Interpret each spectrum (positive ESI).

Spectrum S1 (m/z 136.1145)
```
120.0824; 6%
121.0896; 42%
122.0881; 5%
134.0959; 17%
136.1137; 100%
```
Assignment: Composition C9H14N+; not identified further. Eluted at 8.3 min.

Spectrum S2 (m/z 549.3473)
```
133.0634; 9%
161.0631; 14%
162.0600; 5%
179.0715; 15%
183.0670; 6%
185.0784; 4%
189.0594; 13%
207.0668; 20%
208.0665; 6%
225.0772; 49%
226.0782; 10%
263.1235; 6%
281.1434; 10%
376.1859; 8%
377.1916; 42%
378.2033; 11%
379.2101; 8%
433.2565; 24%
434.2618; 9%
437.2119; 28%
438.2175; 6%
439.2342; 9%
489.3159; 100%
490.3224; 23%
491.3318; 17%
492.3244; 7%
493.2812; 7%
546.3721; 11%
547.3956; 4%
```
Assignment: C29H50NaO8+; most likely C29H50O8 as [M+Na]+. No structure assigned. Likely class: Carboxylic acids and derivatives. Eluted at 4.8 min.

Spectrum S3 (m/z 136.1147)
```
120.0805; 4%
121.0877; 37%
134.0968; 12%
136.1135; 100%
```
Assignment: Composition C9H14N+; not identified further. Eluted at 7.1 min.

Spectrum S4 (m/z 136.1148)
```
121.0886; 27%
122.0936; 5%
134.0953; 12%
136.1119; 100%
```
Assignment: Composition C9H14N+; not identified further. Eluted at 6.5 min.

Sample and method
Listed for the study as a whole: unidentified soil organisms, unidentified plant colonizing microorganisms
Mass spectrometer: micrOTOF-Q II
Preparation in this study: Swabs soaked in ethyl acetate used to sample plant surfaces and soil; extracts analysed by LC-MS on a micrOTOF-Q II.
Study design: A tomato plant grown in a garden was swabbed with ethyl acetate soaked swabs at stems, branches, leaves and surrounding soil.
Extract: ethyl acetate
Material: soil swab
Data set: Tomato Plant 3D Swabs with controls
Tags: plants, microbiome, soil
Repository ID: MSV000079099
